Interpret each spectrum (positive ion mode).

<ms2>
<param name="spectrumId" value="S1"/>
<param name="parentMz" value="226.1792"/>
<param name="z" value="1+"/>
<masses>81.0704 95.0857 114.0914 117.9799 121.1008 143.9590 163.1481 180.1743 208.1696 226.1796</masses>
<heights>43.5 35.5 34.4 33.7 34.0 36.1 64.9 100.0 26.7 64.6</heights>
<annotation>"C6H9+" "C7H11+" "C6H12NO+" "" "C9H13+" "" "C12H19+ loss of CH5NO2" "C12H22N+ loss of CH2O2" "C13H22NO+ loss of H2O" "precursor"</annotation>
</ms2>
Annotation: The ion is C13H24NO2+. Elutes at 507 s.
Candidates, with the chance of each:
13-amino-13-oxotridecanoic acid, NC(=O)CCCCCCCCCCCC(=O)O as [M+H-H2O]+ (in silico): 9%
azacyclotetradecane-2,14-dione, O=C1CCCCCCCCCCCC(=O)N1 as [M+H]+: 5%
none of these: 86%

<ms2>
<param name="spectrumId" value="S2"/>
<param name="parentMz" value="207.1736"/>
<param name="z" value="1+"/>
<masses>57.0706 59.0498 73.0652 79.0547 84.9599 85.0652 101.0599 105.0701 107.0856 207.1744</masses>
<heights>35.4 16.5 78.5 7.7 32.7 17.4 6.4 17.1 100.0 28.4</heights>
<annotation>"C4H9+" "C3H7O+" "C4H9O+" "C6H7+" "" "C5H9O+" "" "C8H9+" "C8H11+" "precursor"</annotation>
</ms2>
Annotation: The ion is C14H23O+. Elutes at 591 s.

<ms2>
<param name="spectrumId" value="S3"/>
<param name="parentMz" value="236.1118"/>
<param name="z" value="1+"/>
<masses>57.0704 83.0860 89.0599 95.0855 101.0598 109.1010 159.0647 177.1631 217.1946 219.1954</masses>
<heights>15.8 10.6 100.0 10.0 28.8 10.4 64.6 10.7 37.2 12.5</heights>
<annotation>"C4H9+" "C6H11+" "C4H9O2+" "C7H11+" "C5H9O2+" "C8H13+" "C7H11O4+ loss of C2H7NO2" "" "" ""</annotation>
</ms2>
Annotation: The ion is C9H18NO6+. Elutes at 566 s.
Candidates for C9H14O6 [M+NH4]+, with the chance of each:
triacetin, CC(=O)OCC(COC(C)=O)OC(C)=O: 17%
none of these: 83%

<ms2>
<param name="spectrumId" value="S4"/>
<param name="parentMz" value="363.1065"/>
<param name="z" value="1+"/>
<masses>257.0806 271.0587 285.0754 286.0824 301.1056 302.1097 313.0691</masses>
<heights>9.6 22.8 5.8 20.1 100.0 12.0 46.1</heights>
<annotation>"C15H13O4+" "" "C16H13O5+ loss of C2H6O3" "C16H14O5+•" "C17H17O5+ loss of CH2O3" "" "C17H13O6+ loss of CH6O2"</annotation>
</ms2>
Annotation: Ion C18H19O8+, likely [M+H]+ of C18H18O8; structure open. Elutes at 524 s.
Candidates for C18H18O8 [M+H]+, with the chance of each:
COC(=O)c1cc(OC)cc(OC)c1Oc1cc(C)cc(O)c1C(=O)O (in silico): 6%
8'-O-methylasterric acid, COC(=O)c1cc(O)cc(OC)c1Oc1cc(C)cc(OC)c1C(=O)O: 5%
none of these: 89%

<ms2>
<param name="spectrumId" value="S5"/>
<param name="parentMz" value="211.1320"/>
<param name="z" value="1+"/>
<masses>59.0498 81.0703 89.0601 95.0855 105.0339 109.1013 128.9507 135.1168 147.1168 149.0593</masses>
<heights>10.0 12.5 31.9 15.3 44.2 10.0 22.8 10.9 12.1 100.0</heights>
<annotation>"C3H7O+" "C6H9+" "" "C7H11+" "C7H5O+" "C8H13+" "" "C10H15+ loss of C2H4O3" "C11H15+ loss of CH2O2 + H2O" "C9H9O2+ loss of C3H10O"</annotation>
</ms2>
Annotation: The ion is C12H19O3+. Elutes at 531 s.

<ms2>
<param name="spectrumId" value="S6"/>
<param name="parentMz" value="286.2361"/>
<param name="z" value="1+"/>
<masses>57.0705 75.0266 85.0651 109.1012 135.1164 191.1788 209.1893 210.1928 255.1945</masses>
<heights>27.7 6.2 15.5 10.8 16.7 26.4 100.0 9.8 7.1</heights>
<annotation>"C4H9+" "" "C5H9O+" "C8H13+" "C10H15+" "C14H23+ loss of C2H9NO3" "C14H25O+ loss of C2H7NO2" "" "C15H27O3+ loss of CH5N"</annotation>
</ms2>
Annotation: Ion C16H32NO3+, likely [M+NH4]+ of C16H28O3; structure open. Elutes at 597 s.

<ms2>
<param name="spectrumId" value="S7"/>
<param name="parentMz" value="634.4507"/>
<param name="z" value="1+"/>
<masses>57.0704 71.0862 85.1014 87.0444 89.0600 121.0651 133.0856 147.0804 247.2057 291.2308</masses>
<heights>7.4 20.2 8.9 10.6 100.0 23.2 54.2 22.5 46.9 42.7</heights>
<annotation>"C4H9+" "C5H11+" "C6H13+" "C4H7O2+" "C4H9O2+" "C8H9O+" "C6H13O3+" "C10H11O+" "C17H27O+" "C19H31O2+"</annotation>
</ms2>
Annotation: Formula C33H60O10, ion [M+NH4]+. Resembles Nonoxynol-9 (CCCCCCCCCc1ccc(OCCOCCOCCOCCOCCOCCOCCOCCOCCO)cc1) but not peak for peak; possibly an isomer. Elutes at 587 s.

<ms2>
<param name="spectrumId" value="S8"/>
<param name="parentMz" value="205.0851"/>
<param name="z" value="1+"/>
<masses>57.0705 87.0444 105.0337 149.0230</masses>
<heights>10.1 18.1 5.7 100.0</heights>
<annotation>"C4H9+" "C4H7O2+" "C7H5O+" "C8H5O3+ loss of C4H8"</annotation>
</ms2>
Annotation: The ion is C12H13O3+. Elutes at 552 s.

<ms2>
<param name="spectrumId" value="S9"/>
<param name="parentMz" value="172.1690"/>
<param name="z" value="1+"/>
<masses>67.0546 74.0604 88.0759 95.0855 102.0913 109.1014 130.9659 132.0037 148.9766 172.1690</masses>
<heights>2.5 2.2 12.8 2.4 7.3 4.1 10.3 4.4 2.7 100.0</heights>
<annotation>"C5H7+" "C3H8NO+ loss of C7H14" "C4H10NO+ loss of C6H12" "C7H11+ loss of C3H11NO" "C5H12NO+ loss of C5H10" "C8H13+ loss of C2H9NO" "" "" "" "precursor"</annotation>
</ms2>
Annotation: Ion C10H22NO+, likely [M+H]+ of C10H21NO; structure open. Elutes at 537 s.
Candidates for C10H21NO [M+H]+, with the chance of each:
Decanamide, CCCCCCCCCC(N)=O: 19%
N,N-Dimethyloctanamide, CCCCCCCC(=O)N(C)C: 8%
none of these: 73%

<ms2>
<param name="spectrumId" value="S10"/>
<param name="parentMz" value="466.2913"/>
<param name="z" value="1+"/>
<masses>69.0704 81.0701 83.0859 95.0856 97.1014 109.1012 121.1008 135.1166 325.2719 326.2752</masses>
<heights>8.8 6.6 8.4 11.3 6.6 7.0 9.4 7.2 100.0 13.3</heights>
<annotation>"C5H9+" "C6H9+" "C6H11+" "C7H11+" "C7H13+" "C8H13+" "C9H13+" "C10H15+" "" ""</annotation>
</ms2>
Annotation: lysophosphatidylethanolamine; LPE 17:1; C22H44NO7P; [M+H]+. Elutes at 547 s.

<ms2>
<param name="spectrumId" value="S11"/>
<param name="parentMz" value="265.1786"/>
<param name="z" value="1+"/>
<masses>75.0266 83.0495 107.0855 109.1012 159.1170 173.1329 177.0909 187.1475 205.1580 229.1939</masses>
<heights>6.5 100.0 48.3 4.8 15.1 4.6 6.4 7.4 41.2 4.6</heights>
<annotation>"" "C5H7O+" "C8H11+" "C8H13+" "C12H15+" "C13H17+ loss of C3H8O3" "C11H13O2+ loss of C5H12O" "C14H19+ loss of C2H6O3" "C14H21O+ loss of C2H4O2" ""</annotation>
</ms2>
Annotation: The ion is C16H25O3+. Possibly formed in the source. Elutes at 583 s.

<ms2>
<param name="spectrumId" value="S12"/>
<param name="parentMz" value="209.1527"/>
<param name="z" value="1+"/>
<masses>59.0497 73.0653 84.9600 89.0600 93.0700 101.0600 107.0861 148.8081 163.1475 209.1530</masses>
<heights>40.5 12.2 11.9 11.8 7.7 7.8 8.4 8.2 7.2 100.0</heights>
<annotation>"C3H7O+" "C4H9O+" "" "" "C7H9+" "C5H9O2+" "C8H11+" "" "C12H19+ loss of CH2O2" "precursor"</annotation>
</ms2>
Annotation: Ion C13H21O2+, likely [M+H]+ of C13H20O2; structure open. Elutes at 565 s.
Candidates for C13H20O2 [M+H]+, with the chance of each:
CC(C)(C(=O)O)C1=CCC2CC1C2(C)C: 6%
methyl 2-methyladamantane-2-carboxylate, COC(=O)C1(C)C2CC3CC(C2)CC1C3: 5%
methyl 8-methyltricyclo[5.2.1.02,6]decane-8-carboxylate, COC(=O)C1(C)CC2CC1C1CCCC21: 4%
COC(=O)C(C)(C)C1=CCC(C)(C)C=C1: 3%
none of these: 82%

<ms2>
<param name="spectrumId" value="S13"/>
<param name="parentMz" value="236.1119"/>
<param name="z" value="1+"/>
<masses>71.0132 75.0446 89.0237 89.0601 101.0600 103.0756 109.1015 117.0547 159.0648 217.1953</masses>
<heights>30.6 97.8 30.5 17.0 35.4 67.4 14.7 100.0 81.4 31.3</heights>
<annotation>"C3H3O2+" "C3H7O2+" "C3H5O3+" "C4H9O2+" "C5H9O2+" "C5H11O2+" "C8H13+" "C5H9O3+" "C7H11O4+ loss of C2H7NO2" ""</annotation>
</ms2>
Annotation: Ion C9H18NO6+, likely [M+NH4]+ of C9H14O6; structure open. Elutes at 520 s.

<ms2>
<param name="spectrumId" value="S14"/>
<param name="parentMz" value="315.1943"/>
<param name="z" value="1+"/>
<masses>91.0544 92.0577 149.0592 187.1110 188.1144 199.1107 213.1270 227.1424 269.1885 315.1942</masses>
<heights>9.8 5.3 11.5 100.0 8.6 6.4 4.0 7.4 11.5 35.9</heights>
<annotation>"" "" "" "C13H15O+" "" "" "C15H17O+" "C16H19O+ loss of C4H8O2" "" "precursor"</annotation>
</ms2>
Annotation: Neutral formula C20H26O3 ([M+H]+); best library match 1,4a-dimethyl-9-oxo-7-propan-2-yl-3,4,10,10a-tetrahydro-2H-phenanthrene-1-carboxylic acid, SMILES CC(C)c1ccc2c(c1)C(=O)CC1C(C)(C(=O)O)CCCC21C. Elutes at 580 s.

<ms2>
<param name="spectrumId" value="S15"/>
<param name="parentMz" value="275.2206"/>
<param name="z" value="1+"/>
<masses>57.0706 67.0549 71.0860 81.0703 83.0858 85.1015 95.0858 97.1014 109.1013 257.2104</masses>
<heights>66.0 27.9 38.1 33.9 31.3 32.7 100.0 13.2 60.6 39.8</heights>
<annotation>"C4H9+" "C5H7+" "C5H11+" "C6H9+" "C6H11+" "C6H13+" "C7H11+" "C7H13+" "C8H13+" "C15H29O3+ loss of H2O"</annotation>
</ms2>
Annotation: Lipid MG 12:0 (C15H30O4, [M+H]+); chains and positions are not fixed. Elutes at 578 s.

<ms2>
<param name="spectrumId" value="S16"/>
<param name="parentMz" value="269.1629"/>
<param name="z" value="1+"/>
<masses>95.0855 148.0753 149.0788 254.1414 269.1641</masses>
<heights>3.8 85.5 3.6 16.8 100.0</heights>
<annotation>"C7H11+" "C9H10NO+" "" "C16H18N2O+•" "precursor"</annotation>
</ms2>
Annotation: Michler`s ketone, CN(C)c1ccc(C(=O)c2ccc(N(C)C)cc2)cc1; C17H20N2O, [M+H]+. No standard was run. Elutes at 561 s.
Candidates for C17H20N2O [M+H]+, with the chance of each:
Michler`s ketone, CN(C)c1ccc(C(=O)c2ccc(N(C)C)cc2)cc1: 96%
none of these: 4%

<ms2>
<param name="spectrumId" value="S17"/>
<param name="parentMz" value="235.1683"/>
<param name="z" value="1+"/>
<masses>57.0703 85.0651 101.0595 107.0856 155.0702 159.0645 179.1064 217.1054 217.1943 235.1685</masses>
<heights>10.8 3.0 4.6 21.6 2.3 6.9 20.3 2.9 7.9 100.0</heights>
<annotation>"C4H9+" "C5H9O+" "C5H9O2+" "C8H11+" "" "" "C11H15O2+ loss of C4H8" "" "" "precursor"</annotation>
</ms2>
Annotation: Ion C15H23O2+, likely [M+H]+ of C15H22O2; structure open. Elutes at 595 s.
Candidates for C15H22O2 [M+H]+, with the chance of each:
3,5-Ditert-butyl-4-hydroxybenzaldehyde, CC(C)(C)c1cc(C=O)cc(C(C)(C)C)c1O: 30%
3,5-Di-tert-butylsalicylaldehyde, CC(C)(C)c1cc(C=O)c(O)c(C(C)(C)C)c1: 7%
none of these: 63%

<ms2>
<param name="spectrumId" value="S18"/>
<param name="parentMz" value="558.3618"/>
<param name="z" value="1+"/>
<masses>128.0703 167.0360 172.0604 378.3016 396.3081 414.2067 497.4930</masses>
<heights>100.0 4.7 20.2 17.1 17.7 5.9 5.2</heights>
<annotation>"C6H10NO2+" "" "C7H10NO4+" "C23H40NO3+" "" "" ""</annotation>
</ms2>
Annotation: Ion C29H52NO9+, likely [M+H]+ of C29H51NO9; structure open. Elutes at 568 s.
Candidates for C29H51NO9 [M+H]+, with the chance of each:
Epicoccamide, CC(CCCCCCCCCCCCCCOC1OC(CO)C(O)C(O)C1O)C(O)=C1C(=O)C(C)N(C)C1=O: 30%
none of these: 70%

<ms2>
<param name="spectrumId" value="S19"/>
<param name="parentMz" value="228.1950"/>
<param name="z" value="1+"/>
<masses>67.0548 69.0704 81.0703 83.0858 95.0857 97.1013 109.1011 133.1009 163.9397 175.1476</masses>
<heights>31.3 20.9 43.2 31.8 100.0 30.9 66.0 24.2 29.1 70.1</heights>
<annotation>"C5H7+" "C5H9+" "C6H9+" "C6H11+" "C7H11+" "C7H13+" "C8H13+" "C10H13+ loss of C3H13NO2" "" "C13H19+ loss of 2 H2O + NH3"</annotation>
</ms2>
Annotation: The ion is C13H26NO2+. Elutes at 526 s.

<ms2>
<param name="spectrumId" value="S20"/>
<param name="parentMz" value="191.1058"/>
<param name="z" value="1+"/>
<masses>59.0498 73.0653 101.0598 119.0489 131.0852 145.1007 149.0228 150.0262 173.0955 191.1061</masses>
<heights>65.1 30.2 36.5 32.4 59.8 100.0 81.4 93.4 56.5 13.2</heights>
<annotation>"C3H7O+" "C4H9O+" "C5H9O2+ loss of C7H6" "C8H7O+ loss of C4H8O" "C10H11+ loss of C2H4O2" "C11H13+ loss of CH2O2" "" "" "C12H13O+ loss of H2O" "precursor"</annotation>
</ms2>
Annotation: The ion is C12H15O2+. Elutes at 533 s.

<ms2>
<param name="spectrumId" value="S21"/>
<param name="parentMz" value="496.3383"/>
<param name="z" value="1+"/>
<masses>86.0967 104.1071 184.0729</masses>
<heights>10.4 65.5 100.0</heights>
<annotation>"C5H12N+" "C5H14NO+" "C5H15NO4P+"</annotation>
</ms2>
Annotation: [M+H]+ of LPC 16:0, C24H50NO7P (rule-based lipid annotation). Branching and the place of the chain on the backbone are not determined. Elutes at 567 s.

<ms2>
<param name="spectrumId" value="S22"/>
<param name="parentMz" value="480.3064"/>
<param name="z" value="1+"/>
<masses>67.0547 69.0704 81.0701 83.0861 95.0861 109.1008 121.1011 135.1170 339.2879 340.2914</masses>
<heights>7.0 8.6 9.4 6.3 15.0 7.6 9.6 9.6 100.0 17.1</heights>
<annotation>"C5H7+" "C5H9+" "C6H9+" "C6H11+" "C7H11+" "C8H13+" "C9H13+" "C10H15+" "C21H39O3+" ""</annotation>
</ms2>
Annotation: Level 3: LPE 18:1 | C23H46NO7P | [M+H]+. Elutes at 561 s.

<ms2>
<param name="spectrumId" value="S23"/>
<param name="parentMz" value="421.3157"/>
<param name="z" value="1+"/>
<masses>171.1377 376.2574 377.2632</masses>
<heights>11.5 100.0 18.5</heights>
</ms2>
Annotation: Unassigned. Elutes at 553 s.

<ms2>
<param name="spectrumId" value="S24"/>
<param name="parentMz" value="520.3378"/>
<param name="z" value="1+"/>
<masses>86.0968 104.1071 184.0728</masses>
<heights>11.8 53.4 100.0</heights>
<annotation>"C5H12N+" "C5H14NO+" "C5H15NO4P+"</annotation>
</ms2>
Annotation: Lipid: LPC 18:2 (C26H50NO7P, [M+H]+). The chain is known only by its carbons and double bonds. Elutes at 552 s.

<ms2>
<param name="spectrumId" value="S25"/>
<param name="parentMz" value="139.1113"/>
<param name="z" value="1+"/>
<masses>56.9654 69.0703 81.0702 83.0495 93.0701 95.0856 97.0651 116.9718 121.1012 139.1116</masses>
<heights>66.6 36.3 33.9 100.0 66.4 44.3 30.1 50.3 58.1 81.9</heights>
<annotation>"" "C5H9+ loss of C4H6O" "C6H9+ loss of C3H6O" "C5H7O+ loss of C4H8" "C7H9+ loss of C2H6O" "C7H11+ loss of C2H4O" "C6H9O+ loss of C3H6" "" "C9H13+ loss of H2O" "precursor"</annotation>
</ms2>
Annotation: The ion is C9H15O+. Elutes at 560 s.
Candidates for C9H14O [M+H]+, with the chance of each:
2,4-Nonadienal, CCCCC=CC=CC=O: 14%
Isophorone, CC1=CC(=O)CC(C)(C)C1: 10%
CC(C)C1C=CC(=O)CC1: 4%
none of these: 72%

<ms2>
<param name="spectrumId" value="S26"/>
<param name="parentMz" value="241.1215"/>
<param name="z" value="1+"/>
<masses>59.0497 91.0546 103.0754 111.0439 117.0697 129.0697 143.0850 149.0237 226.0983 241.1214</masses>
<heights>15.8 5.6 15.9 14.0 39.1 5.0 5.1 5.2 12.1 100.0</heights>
<annotation>"C3H7O+" "C7H7+" "C5H11O2+" "C6H7O2+" "C9H9+" "C10H9+" "C11H11+ loss of C5H6O2" "" "C15H14O2+•" "precursor"</annotation>
</ms2>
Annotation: The ion is C16H17O2+. Elutes at 600 s.

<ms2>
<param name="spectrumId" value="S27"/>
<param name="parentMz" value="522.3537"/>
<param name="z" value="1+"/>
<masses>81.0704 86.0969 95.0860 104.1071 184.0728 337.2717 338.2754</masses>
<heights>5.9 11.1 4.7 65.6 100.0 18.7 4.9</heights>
<annotation>"C6H9+" "C5H12N+" "C7H11+" "C5H14NO+" "C5H15NO4P+" "" ""</annotation>
</ms2>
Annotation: lysophosphatidylcholine; LPC 18:1; C26H52NO7P; [M+H]+. Elutes at 570 s.

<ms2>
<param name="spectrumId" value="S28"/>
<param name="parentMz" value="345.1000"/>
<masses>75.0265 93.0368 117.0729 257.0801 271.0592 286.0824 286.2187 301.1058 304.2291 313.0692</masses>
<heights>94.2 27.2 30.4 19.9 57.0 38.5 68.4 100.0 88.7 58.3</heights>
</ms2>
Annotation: Unknown. Elutes at 527 s.

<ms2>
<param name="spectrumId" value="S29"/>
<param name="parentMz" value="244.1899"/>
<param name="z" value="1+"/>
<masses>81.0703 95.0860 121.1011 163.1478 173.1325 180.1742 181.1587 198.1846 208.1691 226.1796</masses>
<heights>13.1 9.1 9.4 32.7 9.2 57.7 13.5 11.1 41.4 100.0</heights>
<annotation>"C6H9+" "C7H11+" "C9H13+" "C12H19+ loss of CH7NO3" "C13H17+ loss of H9NO3" "C12H22N+ loss of CH2O2 + H2O" "C12H21O+ loss of CH5NO2" "C12H24NO+ loss of CH2O2" "C13H22NO+ loss of 2 H2O" "C13H24NO2+ loss of H2O"</annotation>
</ms2>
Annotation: Ion C13H26NO3+, likely [M+H]+ of C13H25NO3; structure open. Elutes at 507 s.
Candidates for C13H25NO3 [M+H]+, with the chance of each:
13-amino-13-oxotridecanoic acid, NC(=O)CCCCCCCCCCCC(=O)O (in silico): 21%
none of these: 79%

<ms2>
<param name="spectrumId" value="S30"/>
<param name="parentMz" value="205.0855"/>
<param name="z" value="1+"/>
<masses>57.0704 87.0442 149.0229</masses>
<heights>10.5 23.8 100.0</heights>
<annotation>"C4H9+" "C4H7O2+" "C8H5O3+ loss of C4H8"</annotation>
</ms2>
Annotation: The ion is C12H13O3+. Elutes at 530 s.

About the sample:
Organisms in the study include: Bacteria, Fungi
Acquired on: Q Exactive Plus
Study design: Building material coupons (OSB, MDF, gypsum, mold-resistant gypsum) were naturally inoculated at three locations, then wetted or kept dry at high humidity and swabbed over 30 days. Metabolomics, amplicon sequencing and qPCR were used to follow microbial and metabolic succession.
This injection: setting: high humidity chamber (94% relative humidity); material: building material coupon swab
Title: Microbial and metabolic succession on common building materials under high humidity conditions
